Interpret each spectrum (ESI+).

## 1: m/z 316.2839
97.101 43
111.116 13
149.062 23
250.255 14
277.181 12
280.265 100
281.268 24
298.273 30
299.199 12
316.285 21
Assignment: Composition C18H38NO3+; not identified further. (p = 0.99). Elutes at 308 s.
Assigned peaks: 97.101: C7H13+; 111.116: C8H15+; 280.265: C18H34NO+; 298.273: C18H36NO2+; 316.285: precursor

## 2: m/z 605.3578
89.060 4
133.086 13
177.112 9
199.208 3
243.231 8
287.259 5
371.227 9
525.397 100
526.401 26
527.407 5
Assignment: Likely formula C27H56O12S ([M+H]+, ion C27H57O12S+). (p = 0.97). Elutes at 338 s.
Assigned peaks: 133.086: C6H13O3+; 177.112: C8H17O4+; 243.231: C15H31O2+; 287.259: C17H35O3+; 371.227: C16H35O9+; 525.397: C27H57O9+
Possible structures for C27H56O12S [M+H]+ (probability): CCCCCCCCCCCOCCOCCOCCOCCOCCOCCOCCOCCOS(=O)(=O)O (in silico): 0.22; none of these: 0.78

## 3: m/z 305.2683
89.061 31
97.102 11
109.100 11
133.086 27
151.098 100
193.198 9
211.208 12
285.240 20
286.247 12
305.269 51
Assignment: Likely formula C17H36O4 ([M+H]+, ion C17H37O4+). Likely class: Organooxygen compounds. (p = 0.94). Elutes at 378 s.
Assigned peaks: 97.102: C7H13+; 109.100: C8H13+; 151.098: C6H15O4+; 305.269: precursor
Possible structures for C17H36O4 [M+H]+ (probability): 2-[2-(2-undecoxyethoxy)ethoxy]ethanol, CCCCCCCCCCCOCCOCCOCCO: 0.30; 2-[2-[2-(3-methyldecoxy)ethoxy]ethoxy]ethanol, CCCCCCCC(C)CCOCCOCCOCCO: 0.06; 2-[2-[2-(2-methyldecoxy)ethoxy]ethoxy]ethanol, CCCCCCCCC(C)COCCOCCOCCO: 0.05; none of these: 0.59

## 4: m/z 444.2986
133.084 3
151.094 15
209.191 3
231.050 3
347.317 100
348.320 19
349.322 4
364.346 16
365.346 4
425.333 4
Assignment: Likely formula C20H42O7S ([M+NH4]+, ion C20H46NO7S+). (p = 0.96). Elutes at 394 s.
Assigned peaks: 347.317: C20H43O4+
Possible structures for C20H42O7S [M+NH4]+ (probability): 2-[2-(2-tetradecoxyethoxy)ethoxy]ethyl hydrogen sulfate, CCCCCCCCCCCCCCOCCOCCOCCOS(=O)(=O)O: 0.50; none of these: 0.50

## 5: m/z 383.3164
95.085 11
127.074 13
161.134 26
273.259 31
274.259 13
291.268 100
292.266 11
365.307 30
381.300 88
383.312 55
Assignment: Tentative composition C23H43O4+. (p = 0.63). Elutes at 458 s.
Assigned peaks: 95.085: C7H11+; 127.074: C7H11O2+; 273.259: C20H33+; 291.268: C20H35O+; 365.307: C23H41O3+; 383.312: precursor

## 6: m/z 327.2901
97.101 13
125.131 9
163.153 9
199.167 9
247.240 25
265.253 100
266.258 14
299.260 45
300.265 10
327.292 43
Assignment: Tentative composition C20H39O3+. (p = 0.84). Elutes at 470 s.
Assigned peaks: 97.101: C7H13+; 125.131: C9H17+; 199.167: C12H23O2+; 247.240: C18H31+; 265.253: C18H33O+; 299.260: C18H35O3+; 327.292: precursor

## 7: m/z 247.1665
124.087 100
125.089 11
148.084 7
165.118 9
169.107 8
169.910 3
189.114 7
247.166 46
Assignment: Composition C12H19N6+; not identified further. (p = 0.92). Elutes at 489 s.
Assigned peaks: 124.087: C6H10N3+; 189.114: C10H13N4+; 247.166: precursor

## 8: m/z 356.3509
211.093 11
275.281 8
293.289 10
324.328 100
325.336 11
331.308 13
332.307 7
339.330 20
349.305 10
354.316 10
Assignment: Composition C22H46NO2+; not identified further. (p = 0.94). Elutes at 490 s.
Assigned peaks: 324.328: C21H42NO+

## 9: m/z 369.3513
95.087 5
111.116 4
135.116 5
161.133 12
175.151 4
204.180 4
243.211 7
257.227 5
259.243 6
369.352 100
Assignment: Composition C27H45+; not identified further. (p = 1.00). Elutes at 578 s.
Assigned peaks: 111.116: C8H15+; 135.116: C10H15+; 161.133: C12H17+; 243.211: C18H27+; 257.227: C19H29+; 259.243: C19H31+; 369.352: precursor

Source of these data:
Source: Homo sapiens
Mass spectrometer: maXis
Preparation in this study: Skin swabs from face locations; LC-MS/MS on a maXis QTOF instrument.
Treatment: Colgate facial cleanser
Material: facial skin swab
Time: day 14, 24 hours after use
Data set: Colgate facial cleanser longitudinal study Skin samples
